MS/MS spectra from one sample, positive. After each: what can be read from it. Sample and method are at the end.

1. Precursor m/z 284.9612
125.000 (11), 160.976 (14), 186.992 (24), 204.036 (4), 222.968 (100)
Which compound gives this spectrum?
Neutral formula C6H12Cl3O4P ([M+H]+); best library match Tris(2-chloroethyl) phosphate, SMILES C(Cl)COP(=O)(OCCCl)OCCCl. Compound class: Organic acids and derivatives / Organic phosphoric acids and derivatives. Observed at 10.3 min.

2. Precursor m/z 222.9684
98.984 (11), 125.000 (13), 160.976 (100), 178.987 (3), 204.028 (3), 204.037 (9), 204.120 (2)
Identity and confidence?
Composition C4H10Cl2O4P+; not identified further. Possibly formed in the source. Confidence 0.95. Observed at 10.3 min.

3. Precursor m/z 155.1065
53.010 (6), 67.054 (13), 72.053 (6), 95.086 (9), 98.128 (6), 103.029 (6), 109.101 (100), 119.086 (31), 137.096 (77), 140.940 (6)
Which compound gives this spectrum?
Composition C9H15O2+; not identified further. Confidence 1.00. Observed at 10.3 min.
Peaks:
- m/z 137.096 C9H13O+
- m/z 119.086 C9H11+
- m/z 109.101 C8H13+
- m/z 95.086 C7H11+
- m/z 67.054 C5H7+

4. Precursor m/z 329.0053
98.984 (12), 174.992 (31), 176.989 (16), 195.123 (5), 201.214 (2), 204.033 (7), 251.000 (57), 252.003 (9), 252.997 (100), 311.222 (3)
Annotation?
No confident match or formula. Observed at 10.4 min.

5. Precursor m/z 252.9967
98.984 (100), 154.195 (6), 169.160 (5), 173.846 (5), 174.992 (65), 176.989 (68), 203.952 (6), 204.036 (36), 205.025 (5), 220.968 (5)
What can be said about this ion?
No confident match or formula. Observed at 10.4 min.

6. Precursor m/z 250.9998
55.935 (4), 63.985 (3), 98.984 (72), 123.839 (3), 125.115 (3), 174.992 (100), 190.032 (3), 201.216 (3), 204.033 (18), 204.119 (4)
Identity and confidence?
Unknown. Observed at 10.5 min.

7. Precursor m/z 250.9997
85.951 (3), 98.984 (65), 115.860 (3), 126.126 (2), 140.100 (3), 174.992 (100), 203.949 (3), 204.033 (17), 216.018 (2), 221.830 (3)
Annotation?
Unknown. Observed at 10.6 min.

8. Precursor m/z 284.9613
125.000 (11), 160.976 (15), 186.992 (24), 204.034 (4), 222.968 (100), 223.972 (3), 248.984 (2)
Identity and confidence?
[M+H]+ of Tris(2-chloroethyl) phosphate (C6H12Cl3O4P); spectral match. O=P(OCCCl)(OCCCl)OCCCl. Belongs to Organic acids and derivatives / Organic phosphoric acids and derivatives. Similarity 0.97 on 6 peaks. Observed at 10.8 min.
Peaks:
- m/z 248.984 C6H12Cl2O4P+

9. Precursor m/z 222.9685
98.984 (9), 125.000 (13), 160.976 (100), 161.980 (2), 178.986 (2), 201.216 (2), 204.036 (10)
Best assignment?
Composition C4H10Cl2O4P+; not identified further. Possibly formed in the source. Confidence 0.95. Observed at 10.8 min.

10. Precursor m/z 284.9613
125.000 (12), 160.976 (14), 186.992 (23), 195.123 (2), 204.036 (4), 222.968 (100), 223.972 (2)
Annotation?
[M+H]+ of Tris(2-chloroethyl) phosphate (C6H12Cl3O4P); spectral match. O=P(OCCCl)(OCCCl)OCCCl. Belongs to Organic acids and derivatives / Organic phosphoric acids and derivatives. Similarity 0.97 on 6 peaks. Observed at 10.9 min.

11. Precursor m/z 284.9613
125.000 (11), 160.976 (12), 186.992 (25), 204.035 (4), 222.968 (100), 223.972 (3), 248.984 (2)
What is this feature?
Level 2: Tris(2-chloroethyl) phosphate | C6H12Cl3O4P | [M+H]+ | C(Cl)COP(=O)(OCCCl)OCCCl. (Organic phosphoric acids and derivatives). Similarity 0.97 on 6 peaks. Observed at 11.0 min.
Peaks:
- m/z 248.984 C6H12Cl2O4P+

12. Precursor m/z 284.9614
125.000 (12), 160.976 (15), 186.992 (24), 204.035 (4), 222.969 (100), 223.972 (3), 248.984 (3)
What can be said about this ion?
Level 2: Tris(2-chloroethyl) phosphate | C6H12Cl3O4P | [M+H]+ | O=P(OCCCl)(OCCCl)OCCCl. Class: Organic phosphoric acids and derivatives. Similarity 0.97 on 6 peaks. Observed at 11.1 min.
Peaks:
- m/z 248.984 C6H12Cl2O4P+

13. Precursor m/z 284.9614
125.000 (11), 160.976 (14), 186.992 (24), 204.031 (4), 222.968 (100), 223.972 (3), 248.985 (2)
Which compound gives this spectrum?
Tris(2-chloroethyl) phosphate, C6H12Cl3O4P, [M+H]+, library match (level 2). SMILES O=P(OCCCl)(OCCCl)OCCCl. (Organic phosphoric acids and derivatives). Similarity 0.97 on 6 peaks. Observed at 11.2 min.
Peaks:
- m/z 248.985 C6H12Cl2O4P+

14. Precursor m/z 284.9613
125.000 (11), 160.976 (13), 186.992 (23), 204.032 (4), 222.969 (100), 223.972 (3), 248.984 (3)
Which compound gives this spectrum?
Neutral formula C6H12Cl3O4P ([M+H]+); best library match Tris(2-chloroethyl) phosphate, SMILES O=P(OCCCl)(OCCCl)OCCCl. Compound class: Organic acids and derivatives / Organic phosphoric acids and derivatives. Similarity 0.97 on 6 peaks. Observed at 11.3 min.
Peaks:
- m/z 248.984 C6H12Cl2O4P+

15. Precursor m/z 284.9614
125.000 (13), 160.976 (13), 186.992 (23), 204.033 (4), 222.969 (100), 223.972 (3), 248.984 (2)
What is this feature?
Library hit: Tris(2-chloroethyl) phosphate; C6H12Cl3O4P; [M+H]+; O=P(OCCCl)(OCCCl)OCCCl. Compound class: Organic phosphoric acids and derivatives. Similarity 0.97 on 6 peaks. Observed at 11.4 min.
Peaks:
- m/z 248.984 C6H12Cl2O4P+

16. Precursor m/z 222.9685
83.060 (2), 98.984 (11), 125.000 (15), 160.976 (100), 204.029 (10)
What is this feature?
Composition C4H10Cl2O4P+; not identified further. Possibly formed in the source. Confidence 0.95. Observed at 11.4 min.

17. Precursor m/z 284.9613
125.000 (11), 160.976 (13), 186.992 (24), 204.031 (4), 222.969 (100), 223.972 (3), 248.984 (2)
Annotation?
C6H12Cl3O4P, seen as [M+H]+. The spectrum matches Tris(2-chloroethyl) phosphate, O=P(OCCCl)(OCCCl)OCCCl (MSI level 2). Compound class: Organic acids and derivatives / Organic phosphoric acids and derivatives. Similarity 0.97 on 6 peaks. Observed at 11.4 min.
Peaks:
- m/z 248.984 C6H12Cl2O4P+

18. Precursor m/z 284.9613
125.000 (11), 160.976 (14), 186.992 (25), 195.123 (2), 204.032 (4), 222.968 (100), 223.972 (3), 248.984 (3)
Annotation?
[M+H]+, C6H12Cl3O4P, O=P(OCCCl)(OCCCl)OCCCl, Tris(2-chloroethyl) phosphate [level 2]. Belongs to Organic acids and derivatives / Organic phosphoric acids and derivatives. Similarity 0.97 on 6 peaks. Observed at 11.5 min.
Peaks:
- m/z 248.984 C6H12Cl2O4P+

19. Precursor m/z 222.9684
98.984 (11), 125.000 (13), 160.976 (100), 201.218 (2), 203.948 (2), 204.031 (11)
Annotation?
Composition C4H10Cl2O4P+; not identified further. Possibly formed in the source. Confidence 0.95. Observed at 11.5 min.

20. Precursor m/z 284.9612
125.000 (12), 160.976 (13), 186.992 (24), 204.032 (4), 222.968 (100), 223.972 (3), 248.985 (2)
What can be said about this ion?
Tris(2-chloroethyl) phosphate, C6H12Cl3O4P, [M+H]+, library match (level 2). SMILES O=P(OCCCl)(OCCCl)OCCCl. Belongs to Organic phosphoric acids and derivatives. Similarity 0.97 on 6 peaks. Observed at 11.6 min.
Peaks:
- m/z 248.985 C6H12Cl2O4P+

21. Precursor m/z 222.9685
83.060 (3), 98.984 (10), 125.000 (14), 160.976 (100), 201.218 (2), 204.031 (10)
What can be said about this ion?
Composition C4H10Cl2O4P+; not identified further. Possibly formed in the source. Confidence 0.95. Observed at 11.6 min.

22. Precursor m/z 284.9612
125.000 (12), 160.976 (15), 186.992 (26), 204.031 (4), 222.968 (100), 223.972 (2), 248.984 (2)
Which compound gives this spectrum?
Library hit: Tris(2-chloroethyl) phosphate; C6H12Cl3O4P; [M+H]+; O=P(OCCCl)(OCCCl)OCCCl. Compound class: Organic acids and derivatives / Organic phosphoric acids and derivatives. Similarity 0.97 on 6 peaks. Observed at 11.7 min.
Peaks:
- m/z 248.984 C6H12Cl2O4P+

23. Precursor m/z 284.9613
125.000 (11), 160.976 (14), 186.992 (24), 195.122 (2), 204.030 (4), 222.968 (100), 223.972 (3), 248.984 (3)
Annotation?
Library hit: Tris(2-chloroethyl) phosphate; C6H12Cl3O4P; [M+H]+; O=P(OCCCl)(OCCCl)OCCCl. Compound class: Organic acids and derivatives > Organic phosphoric acids and derivatives. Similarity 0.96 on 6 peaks. Observed at 11.8 min.
Peaks:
- m/z 248.984 C6H12Cl2O4P+

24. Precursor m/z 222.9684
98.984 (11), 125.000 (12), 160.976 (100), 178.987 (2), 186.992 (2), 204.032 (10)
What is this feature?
Composition C4H10Cl2O4P+; not identified further. Possibly formed in the source. Confidence 0.95. Observed at 11.8 min.

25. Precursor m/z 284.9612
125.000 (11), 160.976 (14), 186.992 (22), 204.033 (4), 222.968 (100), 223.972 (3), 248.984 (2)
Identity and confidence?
Putatively Tris(2-chloroethyl) phosphate (C6H12Cl3O4P, [M+H]+): O=P(OCCCl)(OCCCl)OCCCl. Belongs to Organic acids and derivatives / Organic phosphoric acids and derivatives. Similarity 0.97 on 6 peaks. Observed at 11.9 min.
Peaks:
- m/z 248.984 C6H12Cl2O4P+

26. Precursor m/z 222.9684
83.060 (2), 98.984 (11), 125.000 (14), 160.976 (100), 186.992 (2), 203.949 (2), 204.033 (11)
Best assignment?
Composition C4H10Cl2O4P+; not identified further. Possibly formed in the source. Confidence 0.95. Observed at 11.9 min.

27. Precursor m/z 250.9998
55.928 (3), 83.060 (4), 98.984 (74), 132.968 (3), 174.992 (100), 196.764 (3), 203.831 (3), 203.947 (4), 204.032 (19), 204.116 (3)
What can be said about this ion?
No annotation. Observed at 12.0 min.

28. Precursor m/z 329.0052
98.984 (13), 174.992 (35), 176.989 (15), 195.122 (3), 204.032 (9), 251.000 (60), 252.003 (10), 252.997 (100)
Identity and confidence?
No annotation. Observed at 12.0 min.

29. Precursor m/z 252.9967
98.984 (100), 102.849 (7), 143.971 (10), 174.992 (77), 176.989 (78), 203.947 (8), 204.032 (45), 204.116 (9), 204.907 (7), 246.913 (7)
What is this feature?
No confident match or formula. Observed at 12.0 min.

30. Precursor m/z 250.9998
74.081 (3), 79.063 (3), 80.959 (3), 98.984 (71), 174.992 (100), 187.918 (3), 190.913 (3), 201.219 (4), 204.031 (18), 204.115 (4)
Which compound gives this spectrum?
Composition C6H14Cl2O4P+; not identified further. Possibly formed in the source. Confidence 0.97. Observed at 12.1 min.

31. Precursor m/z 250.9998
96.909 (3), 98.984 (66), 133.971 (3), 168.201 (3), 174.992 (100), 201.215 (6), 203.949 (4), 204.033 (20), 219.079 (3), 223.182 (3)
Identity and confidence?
Composition C6H14Cl2O4P+; not identified further. Possibly formed in the source. Confidence 0.97. Observed at 12.2 min.

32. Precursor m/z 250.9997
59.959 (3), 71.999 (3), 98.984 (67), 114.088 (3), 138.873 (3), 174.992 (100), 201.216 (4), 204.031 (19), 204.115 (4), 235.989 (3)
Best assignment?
Composition C6H14Cl2O4P+; not identified further. Possibly formed in the source. Confidence 0.96. Observed at 12.2 min.

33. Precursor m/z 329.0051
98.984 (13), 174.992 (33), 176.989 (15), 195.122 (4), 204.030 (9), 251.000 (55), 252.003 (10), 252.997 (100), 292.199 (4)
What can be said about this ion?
No annotation. Observed at 12.3 min.

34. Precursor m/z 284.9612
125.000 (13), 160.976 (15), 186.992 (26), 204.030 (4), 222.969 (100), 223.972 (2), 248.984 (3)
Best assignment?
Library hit: Tris(2-chloroethyl) phosphate; C6H12Cl3O4P; [M+H]+; O=P(OCCCl)(OCCCl)OCCCl. Compound class: Organic phosphoric acids and derivatives. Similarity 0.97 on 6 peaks. Observed at 12.4 min.
Peaks:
- m/z 248.984 C6H12Cl2O4P+

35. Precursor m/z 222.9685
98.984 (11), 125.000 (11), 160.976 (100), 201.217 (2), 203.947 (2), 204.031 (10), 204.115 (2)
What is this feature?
Composition C4H10Cl2O4P+; not identified further. Possibly formed in the source. Confidence 0.95. Observed at 12.4 min.

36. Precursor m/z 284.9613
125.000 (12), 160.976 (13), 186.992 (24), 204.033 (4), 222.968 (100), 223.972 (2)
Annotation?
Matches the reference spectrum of Tris(2-chloroethyl) phosphate. Formula C6H12Cl3O4P, ion [M+H]+, structure ClCCOP(=O)(OCCCl)OCCCl. (Organic acids and derivatives / Organic phosphoric acids and derivatives). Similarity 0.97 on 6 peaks. Observed at 12.5 min.

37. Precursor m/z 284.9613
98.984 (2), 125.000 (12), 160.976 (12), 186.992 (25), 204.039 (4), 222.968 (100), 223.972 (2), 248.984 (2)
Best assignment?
Tris(2-chloroethyl) phosphate, C6H12Cl3O4P, [M+H]+, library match (level 2). SMILES O=P(OCCCl)(OCCCl)OCCCl. (Organic acids and derivatives / Organic phosphoric acids and derivatives). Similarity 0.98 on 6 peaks. Observed at 12.6 min.
Peaks:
- m/z 248.984 C6H12Cl2O4P+

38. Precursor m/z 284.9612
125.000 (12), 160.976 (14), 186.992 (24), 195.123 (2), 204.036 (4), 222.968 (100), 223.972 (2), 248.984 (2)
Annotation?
Neutral formula C6H12Cl3O4P ([M+H]+); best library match Tris(2-chloroethyl) phosphate, SMILES O=P(OCCCl)(OCCCl)OCCCl. Class: Organic acids and derivatives / Organic phosphoric acids and derivatives. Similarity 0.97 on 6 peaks. Observed at 12.7 min.
Peaks:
- m/z 248.984 C6H12Cl2O4P+

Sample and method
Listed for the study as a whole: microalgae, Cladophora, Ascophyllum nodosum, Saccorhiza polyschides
MS platform: LTQ Orbitrap
Study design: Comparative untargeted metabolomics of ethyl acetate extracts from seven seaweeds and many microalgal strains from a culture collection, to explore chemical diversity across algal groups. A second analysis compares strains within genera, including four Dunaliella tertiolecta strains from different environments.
Run details: strain: CCAP 66-4; extract: ethyl acetate; material: microalgal culture extract
Project: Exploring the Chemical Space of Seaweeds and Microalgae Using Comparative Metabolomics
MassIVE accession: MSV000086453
